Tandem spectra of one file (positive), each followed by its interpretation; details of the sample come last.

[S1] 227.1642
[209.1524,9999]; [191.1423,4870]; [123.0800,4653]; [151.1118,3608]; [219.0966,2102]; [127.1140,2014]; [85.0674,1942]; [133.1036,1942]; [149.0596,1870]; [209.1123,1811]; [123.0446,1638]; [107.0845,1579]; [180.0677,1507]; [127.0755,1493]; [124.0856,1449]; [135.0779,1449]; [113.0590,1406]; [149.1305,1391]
Composition C13H23O3+; not identified further. It comes off at 170 s.
Assigned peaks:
209.1524: C13H21O2+
191.1423: C13H19O+
151.1118: C10H15O+
127.0755: C7H11O2+
123.0800: C8H11O+
123.0446: C7H7O2+
113.0590: C6H9O2+
107.0845: C8H11+

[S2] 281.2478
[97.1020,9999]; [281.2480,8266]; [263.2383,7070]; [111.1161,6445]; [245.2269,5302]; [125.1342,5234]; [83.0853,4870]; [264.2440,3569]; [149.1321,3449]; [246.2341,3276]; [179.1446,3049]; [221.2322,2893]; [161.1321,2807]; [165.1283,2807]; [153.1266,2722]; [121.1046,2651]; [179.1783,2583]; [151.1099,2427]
Composition C18H33O2+; not identified further. Class: Fatty Acyls. It comes off at 378 s.
Assigned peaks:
281.2480: C18H33O2+ (precursor)
263.2383: C18H31O+
245.2269: C18H29+
179.1783: C13H23+
179.1446: C12H19O+
165.1283: C11H17O+
153.1266: C10H17O+
149.1321: C11H17+
111.1161: C8H15+
97.1020: C7H13+
83.0853: C6H11+

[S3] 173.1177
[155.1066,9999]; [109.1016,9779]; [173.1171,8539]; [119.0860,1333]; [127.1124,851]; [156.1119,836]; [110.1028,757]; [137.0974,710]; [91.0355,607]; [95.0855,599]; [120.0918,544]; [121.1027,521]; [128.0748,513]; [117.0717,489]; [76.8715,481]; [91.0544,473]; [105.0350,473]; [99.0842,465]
Likely formula C9H16O3 ([M+H]+, ion C9H17O3+). It comes off at 204 s.
Assigned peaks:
173.1171: C9H17O3+ (precursor)
155.1066: C9H15O2+
137.0974: C9H13O+
127.1124: C8H15O+
119.0860: C9H11+
109.1016: C8H13+
95.0855: C7H11+
91.0544: C7H7+

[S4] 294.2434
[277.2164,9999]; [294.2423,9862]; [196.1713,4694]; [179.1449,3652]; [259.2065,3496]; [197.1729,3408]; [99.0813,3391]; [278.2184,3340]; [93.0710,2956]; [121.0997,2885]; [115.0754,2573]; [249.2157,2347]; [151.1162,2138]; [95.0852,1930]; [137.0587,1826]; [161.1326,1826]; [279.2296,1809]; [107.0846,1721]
Composition C18H32NO2+; not identified further. It comes off at 337 s.
Assigned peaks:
294.2423: C18H32NO2+ (precursor)
277.2164: C18H29O2+
259.2065: C18H27O+
196.1713: C12H22NO+
179.1449: C12H19O+
161.1326: C12H17+
137.0587: C8H9O2+
115.0754: C6H11O2+
107.0846: C8H11+
99.0813: C6H11O+
95.0852: C7H11+
93.0710: C7H9+

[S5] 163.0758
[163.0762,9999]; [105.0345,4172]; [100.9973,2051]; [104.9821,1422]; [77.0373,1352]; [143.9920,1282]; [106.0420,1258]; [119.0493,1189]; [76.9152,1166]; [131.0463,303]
Likely formula C10H10O2 ([M+H]+, ion C10H11O2+). It comes off at 349 s.
Possible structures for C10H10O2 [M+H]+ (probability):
Benzoylacetone, CC(=O)CC(=O)c1ccccc1: 0.24
1-(7-methoxycyclohepta-1,3,4,6-tetraen-1-yl)ethanone, COC1=CC=C=CC=C1C(C)=O: 0.21
Allyl benzoate, C=CCOC(=O)c1ccccc1: 0.08
something else: 0.47
Assigned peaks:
163.0762: C10H11O2+ (precursor)
119.0493: C8H7O+
105.0345: C7H5O+
77.0373: C6H5+

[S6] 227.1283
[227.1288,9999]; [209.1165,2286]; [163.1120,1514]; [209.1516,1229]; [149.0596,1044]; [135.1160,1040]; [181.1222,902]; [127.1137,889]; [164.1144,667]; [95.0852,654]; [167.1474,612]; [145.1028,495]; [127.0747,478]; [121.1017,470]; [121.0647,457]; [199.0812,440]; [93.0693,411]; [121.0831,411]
Composition C12H19O4+; not identified further. It comes off at 224 s.
Assigned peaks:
227.1288: C12H19O4+ (precursor)
209.1165: C12H17O3+
181.1222: C11H17O2+
163.1120: C11H15O+
149.0596: C9H9O2+
145.1028: C11H13+
135.1160: C10H15+
127.0747: C7H11O2+
121.1017: C9H13+
121.0647: C8H9O+
95.0852: C7H11+
93.0693: C7H9+

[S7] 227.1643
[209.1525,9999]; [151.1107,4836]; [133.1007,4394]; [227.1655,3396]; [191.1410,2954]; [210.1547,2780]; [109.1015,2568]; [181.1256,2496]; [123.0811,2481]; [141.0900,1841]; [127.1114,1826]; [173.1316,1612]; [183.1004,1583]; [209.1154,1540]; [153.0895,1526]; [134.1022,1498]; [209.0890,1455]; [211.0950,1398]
Composition C13H23O3+; not identified further. It comes off at 166 s.
Assigned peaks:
227.1655: C13H23O3+ (precursor)
209.1525: C13H21O2+
183.1004: C10H15O3+
173.1316: C13H17+
151.1107: C10H15O+
141.0900: C8H13O2+
133.1007: C10H13+
127.1114: C8H15O+
123.0811: C8H11O+
109.1015: C8H13+

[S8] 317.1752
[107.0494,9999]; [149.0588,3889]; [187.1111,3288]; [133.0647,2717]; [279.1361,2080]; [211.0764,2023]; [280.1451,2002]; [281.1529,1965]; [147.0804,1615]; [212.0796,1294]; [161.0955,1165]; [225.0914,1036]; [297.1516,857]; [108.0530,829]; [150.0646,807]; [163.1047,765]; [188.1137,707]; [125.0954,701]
Likely formula C19H24O4 ([M+H]+, ion C19H25O4+). It comes off at 213 s.
Assigned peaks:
281.1529: C19H21O2+
187.1111: C13H15O+
161.0955: C11H13O+
149.0588: C9H9O2+
147.0804: C10H11O+
133.0647: C9H9O+
125.0954: C8H13O+
107.0494: C7H7O+

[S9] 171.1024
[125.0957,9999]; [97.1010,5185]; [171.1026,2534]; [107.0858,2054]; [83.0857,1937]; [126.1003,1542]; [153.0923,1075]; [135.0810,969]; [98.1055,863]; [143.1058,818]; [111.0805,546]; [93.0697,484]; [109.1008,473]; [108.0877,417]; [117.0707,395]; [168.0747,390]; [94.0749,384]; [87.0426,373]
Composition C9H15O3+; not identified further. It comes off at 192 s.
Assigned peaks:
171.1026: C9H15O3+ (precursor)
153.0923: C9H13O2+
143.1058: C8H15O2+
135.0810: C9H11O+
125.0957: C8H13O+
111.0805: C7H11O+
109.1008: C8H13+
107.0858: C8H11+
97.1010: C7H13+
93.0697: C7H9+
83.0857: C6H11+

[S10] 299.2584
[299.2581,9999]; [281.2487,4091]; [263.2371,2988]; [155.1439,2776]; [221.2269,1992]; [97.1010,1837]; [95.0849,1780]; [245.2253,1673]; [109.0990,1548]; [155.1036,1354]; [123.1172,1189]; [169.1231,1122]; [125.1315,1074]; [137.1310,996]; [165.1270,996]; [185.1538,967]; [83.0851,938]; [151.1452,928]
Composition C18H35O3+; not identified further. It comes off at 343 s.
Assigned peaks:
299.2581: C18H35O3+ (precursor)
281.2487: C18H33O2+
263.2371: C18H31O+
245.2253: C18H29+
221.2269: C16H29+
185.1538: C11H21O2+
169.1231: C10H17O2+
155.1439: C10H19O+
125.1315: C9H17+
123.1172: C9H15+
97.1010: C7H13+
95.0849: C7H11+
83.0851: C6H11+

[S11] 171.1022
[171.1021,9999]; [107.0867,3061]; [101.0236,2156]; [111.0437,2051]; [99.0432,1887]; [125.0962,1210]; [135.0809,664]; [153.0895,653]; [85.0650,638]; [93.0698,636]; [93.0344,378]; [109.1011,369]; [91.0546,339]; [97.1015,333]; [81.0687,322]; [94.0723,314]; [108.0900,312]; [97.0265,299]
Composition C9H15O3+; not identified further. It comes off at 247 s.
Assigned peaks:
171.1021: C9H15O3+ (precursor)
135.0809: C9H11O+
125.0962: C8H13O+
111.0437: C6H7O2+
109.1011: C8H13+
107.0867: C8H11+
101.0236: C4H5O3+
99.0432: C5H7O2+
97.1015: C7H13+
93.0698: C7H9+
93.0344: C6H5O+
91.0546: C7H7+
85.0650: C5H9O+
81.0687: C6H9+

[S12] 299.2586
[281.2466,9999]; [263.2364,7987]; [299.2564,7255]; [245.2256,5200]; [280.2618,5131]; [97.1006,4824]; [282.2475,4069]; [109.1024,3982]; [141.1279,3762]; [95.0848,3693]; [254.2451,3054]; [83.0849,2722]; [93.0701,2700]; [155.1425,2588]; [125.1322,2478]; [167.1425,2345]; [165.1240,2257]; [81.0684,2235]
Composition C18H35O3+; not identified further. It comes off at 334 s.
Assigned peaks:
299.2564: C18H35O3+ (precursor)
281.2466: C18H33O2+
263.2364: C18H31O+
245.2256: C18H29+
167.1425: C11H19O+
155.1425: C10H19O+
141.1279: C9H17O+
125.1322: C9H17+
109.1024: C8H13+
97.1006: C7H13+
95.0848: C7H11+
93.0701: C7H9+
83.0849: C6H11+
81.0684: C6H9+

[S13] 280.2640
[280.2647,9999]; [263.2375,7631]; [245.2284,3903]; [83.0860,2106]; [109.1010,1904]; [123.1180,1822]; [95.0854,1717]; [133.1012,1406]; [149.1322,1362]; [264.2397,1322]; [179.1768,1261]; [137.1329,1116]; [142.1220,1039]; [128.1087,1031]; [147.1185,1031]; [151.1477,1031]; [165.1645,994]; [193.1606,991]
Composition C18H34NO+; not identified further. It comes off at 340 s.
Assigned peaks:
280.2647: C18H34NO+ (precursor)
263.2375: C18H31O+
245.2284: C18H29+
193.1606: C13H21O+
165.1645: C12H21+
151.1477: C11H19+
149.1322: C11H17+
147.1185: C11H15+
142.1220: C8H16NO+
137.1329: C10H17+
133.1012: C10H13+
123.1180: C9H15+
109.1010: C8H13+
95.0854: C7H11+
83.0860: C6H11+

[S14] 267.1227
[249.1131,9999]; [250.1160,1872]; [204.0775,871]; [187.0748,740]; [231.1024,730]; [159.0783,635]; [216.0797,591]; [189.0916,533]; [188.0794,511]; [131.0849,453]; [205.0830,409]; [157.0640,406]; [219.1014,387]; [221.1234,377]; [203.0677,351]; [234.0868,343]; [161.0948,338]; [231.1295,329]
Likely formula C14H18O5 ([M+H]+, ion C14H19O5+). It comes off at 165 s.
Assigned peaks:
249.1131: C14H17O4+
231.1024: C14H15O3+
189.0916: C12H13O2+
187.0748: C12H11O2+
157.0640: C11H9O+
131.0849: C10H11+

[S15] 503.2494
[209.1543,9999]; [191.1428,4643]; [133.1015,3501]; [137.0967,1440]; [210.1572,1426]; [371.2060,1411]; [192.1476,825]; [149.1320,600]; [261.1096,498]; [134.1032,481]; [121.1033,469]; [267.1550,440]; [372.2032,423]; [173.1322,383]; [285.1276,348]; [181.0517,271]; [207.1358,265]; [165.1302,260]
Likely formula C24H38O11 ([M+H]+, ion C24H39O11+). Class: Fatty Acyls. It comes off at 178 s.
Possible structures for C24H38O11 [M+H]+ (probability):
CC1=C(C=CC(C)OC2OC(COC3OCC(O)C(O)C3O)C(O)C(O)C2O)C(C)(C)CC(=O)C1: 0.25
CC1=CC(=O)CC(C)(C)C1C=CC(C)OC1OC(COC2OC(CO)C(O)C2O)C(O)C(O)C1O: 0.07
CC1=C(C=CC(C)OC2OC(CO)C(O)C(O)C2OC2OCC(O)(CO)C2O)C(C)(C)CC(=O)C1: 0.05
3-Oxo-alpha-ionol 9-[apiosyl-(1->6)-glucoside], CC1=CC(=O)CC(C)(C)C1C=CC(C)OC1OC(COC2OCC(O)(CO)C2O)C(O)C(O)C1O: 0.03
something else: 0.60
Assigned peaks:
371.2060: C19H31O7+
209.1543: C13H21O2+
191.1428: C13H19O+
149.1320: C11H17+
137.0967: C9H13O+
133.1015: C10H13+

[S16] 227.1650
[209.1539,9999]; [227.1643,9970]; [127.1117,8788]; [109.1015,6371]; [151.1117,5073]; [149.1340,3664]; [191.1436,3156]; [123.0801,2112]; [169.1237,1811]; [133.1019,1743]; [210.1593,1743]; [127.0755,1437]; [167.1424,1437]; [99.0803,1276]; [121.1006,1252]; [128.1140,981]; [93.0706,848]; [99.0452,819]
Composition C13H23O3+; not identified further. It comes off at 181 s.
Assigned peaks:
227.1643: C13H23O3+ (precursor)
209.1539: C13H21O2+
191.1436: C13H19O+
169.1237: C10H17O2+
167.1424: C11H19O+
151.1117: C10H15O+
149.1340: C11H17+
133.1019: C10H13+
127.1117: C8H15O+
127.0755: C7H11O2+
123.0801: C8H11O+
121.1006: C9H13+
109.1015: C8H13+
99.0803: C6H11O+
99.0452: C5H7O2+
93.0706: C7H9+

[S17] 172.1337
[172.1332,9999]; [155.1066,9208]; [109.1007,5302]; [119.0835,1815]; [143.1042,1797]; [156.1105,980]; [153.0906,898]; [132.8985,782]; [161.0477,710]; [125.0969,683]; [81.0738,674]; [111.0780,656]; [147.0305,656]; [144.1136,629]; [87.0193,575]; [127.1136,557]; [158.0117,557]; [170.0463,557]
Composition C9H18NO2+; not identified further. It comes off at 163 s.
Assigned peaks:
172.1332: C9H18NO2+ (precursor)
155.1066: C9H15O2+
125.0969: C8H13O+
109.1007: C8H13+

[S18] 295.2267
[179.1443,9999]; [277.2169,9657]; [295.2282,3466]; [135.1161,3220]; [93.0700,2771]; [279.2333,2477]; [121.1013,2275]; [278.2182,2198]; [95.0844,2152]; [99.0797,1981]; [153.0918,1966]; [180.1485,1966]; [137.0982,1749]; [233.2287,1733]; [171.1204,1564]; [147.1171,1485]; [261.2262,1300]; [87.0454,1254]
Composition C18H31O3+; not identified further. It comes off at 370 s.
Assigned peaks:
295.2282: C18H31O3+ (precursor)
277.2169: C18H29O2+
233.2287: C17H29+
179.1443: C12H19O+
153.0918: C9H13O2+
147.1171: C11H15+
135.1161: C10H15+
121.1013: C9H13+
99.0797: C6H11O+
95.0844: C7H11+
93.0700: C7H9+
87.0454: C4H7O2+

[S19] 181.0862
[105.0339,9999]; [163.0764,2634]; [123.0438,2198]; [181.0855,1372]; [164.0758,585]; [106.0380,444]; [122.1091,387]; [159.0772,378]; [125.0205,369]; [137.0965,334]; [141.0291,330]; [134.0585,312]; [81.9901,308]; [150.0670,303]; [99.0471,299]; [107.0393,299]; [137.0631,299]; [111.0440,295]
Likely formula C10H12O3 ([M+H]+, ion C10H13O3+). It comes off at 209 s.
Possible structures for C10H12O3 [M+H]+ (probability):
3-hydroxypropyl benzoate, O=C(OCCCO)c1ccccc1: 0.26
2-hydroxypropyl benzoate, CC(O)COC(=O)c1ccccc1: 0.09
something else: 0.65
Assigned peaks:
181.0855: C10H13O3+ (precursor)
163.0764: C10H11O2+
123.0438: C7H7O2+
105.0339: C7H5O+

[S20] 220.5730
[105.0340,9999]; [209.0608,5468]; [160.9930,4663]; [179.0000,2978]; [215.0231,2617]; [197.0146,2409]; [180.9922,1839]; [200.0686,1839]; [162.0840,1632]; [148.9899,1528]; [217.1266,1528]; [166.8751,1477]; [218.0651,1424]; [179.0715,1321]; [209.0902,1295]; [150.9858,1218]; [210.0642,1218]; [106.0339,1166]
No annotation. It comes off at 367 s.

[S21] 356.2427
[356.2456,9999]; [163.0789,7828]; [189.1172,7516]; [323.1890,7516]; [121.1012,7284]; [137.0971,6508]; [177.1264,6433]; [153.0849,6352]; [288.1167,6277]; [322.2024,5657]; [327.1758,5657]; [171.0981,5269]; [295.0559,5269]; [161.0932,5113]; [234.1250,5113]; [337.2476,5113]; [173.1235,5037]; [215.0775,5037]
Not annotated. It comes off at 302 s.

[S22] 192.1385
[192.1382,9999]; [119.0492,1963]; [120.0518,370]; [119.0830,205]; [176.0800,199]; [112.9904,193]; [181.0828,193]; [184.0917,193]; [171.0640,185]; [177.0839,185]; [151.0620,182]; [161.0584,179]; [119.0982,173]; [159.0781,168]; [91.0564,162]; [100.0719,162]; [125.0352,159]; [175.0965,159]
Composition C12H18NO+; not identified further. Class: Benzene and substituted derivatives. It comes off at 260 s.
Assigned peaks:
192.1382: C12H18NO+ (precursor)
119.0492: C8H7O+

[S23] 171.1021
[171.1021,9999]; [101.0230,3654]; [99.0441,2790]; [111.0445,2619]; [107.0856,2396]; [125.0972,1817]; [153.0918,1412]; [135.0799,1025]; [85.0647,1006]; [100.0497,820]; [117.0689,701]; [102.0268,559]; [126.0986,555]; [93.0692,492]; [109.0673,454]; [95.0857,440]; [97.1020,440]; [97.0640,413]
Composition C9H15O3+; not identified further. It comes off at 248 s.
Assigned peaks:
171.1021: C9H15O3+ (precursor)
153.0918: C9H13O2+
135.0799: C9H11O+
125.0972: C8H13O+
117.0689: C9H9+
111.0445: C6H7O2+
107.0856: C8H11+
101.0230: C4H5O3+
99.0441: C5H7O2+
97.1020: C7H13+
97.0640: C6H9O+
95.0857: C7H11+
93.0692: C7H9+
85.0647: C5H9O+

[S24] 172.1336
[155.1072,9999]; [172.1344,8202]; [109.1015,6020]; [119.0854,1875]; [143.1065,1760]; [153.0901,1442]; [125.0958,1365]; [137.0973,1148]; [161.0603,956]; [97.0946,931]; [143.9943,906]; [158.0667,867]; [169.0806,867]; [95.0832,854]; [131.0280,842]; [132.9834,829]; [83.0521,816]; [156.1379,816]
Composition C9H18NO2+; not identified further. It comes off at 165 s.
Assigned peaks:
172.1344: C9H18NO2+ (precursor)
155.1072: C9H15O2+
143.1065: C8H15O2+
137.0973: C9H13O+
125.0958: C8H13O+
119.0854: C9H11+
109.1015: C8H13+

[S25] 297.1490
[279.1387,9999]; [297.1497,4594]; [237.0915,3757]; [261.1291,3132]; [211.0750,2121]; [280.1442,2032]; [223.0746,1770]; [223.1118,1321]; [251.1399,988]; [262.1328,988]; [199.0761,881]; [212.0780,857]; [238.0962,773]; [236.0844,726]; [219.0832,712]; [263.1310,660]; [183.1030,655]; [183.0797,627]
Composition C19H21O3+; not identified further. It comes off at 174 s.
Assigned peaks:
297.1497: C19H21O3+ (precursor)
279.1387: C19H19O2+
261.1291: C19H17O+
237.0915: C16H13O2+
223.1118: C16H15O+
223.0746: C15H11O2+
211.0750: C14H11O2+
199.0761: C13H11O2+
183.1030: C10H15O3+
183.0797: C13H11O+

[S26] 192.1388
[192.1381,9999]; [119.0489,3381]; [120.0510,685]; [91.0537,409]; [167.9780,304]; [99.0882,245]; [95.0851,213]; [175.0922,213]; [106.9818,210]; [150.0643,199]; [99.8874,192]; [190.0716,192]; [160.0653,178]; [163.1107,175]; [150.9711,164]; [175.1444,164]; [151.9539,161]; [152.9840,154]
Composition C12H18NO+; not identified further. Class: Benzene and substituted derivatives. It comes off at 262 s.
Assigned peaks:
192.1381: C12H18NO+ (precursor)
163.1107: C11H15O+
119.0489: C8H7O+
95.0851: C7H11+
91.0537: C7H7+

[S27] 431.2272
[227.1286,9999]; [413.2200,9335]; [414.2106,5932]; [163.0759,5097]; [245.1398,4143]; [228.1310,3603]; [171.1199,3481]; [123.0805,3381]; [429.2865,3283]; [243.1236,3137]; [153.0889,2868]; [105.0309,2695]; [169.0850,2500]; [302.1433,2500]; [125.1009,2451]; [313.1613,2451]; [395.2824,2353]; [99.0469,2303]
Unknown. It comes off at 253 s.

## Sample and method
Sample origin: Homo sapiens
Acquired on: maXis (Bruker Daltonics maXis series)
Preparation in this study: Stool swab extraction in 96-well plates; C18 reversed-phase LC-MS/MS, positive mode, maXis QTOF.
Run details: material: human stool
Data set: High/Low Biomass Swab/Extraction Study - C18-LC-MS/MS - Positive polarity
Tags: HighBiomass, LowBiomass
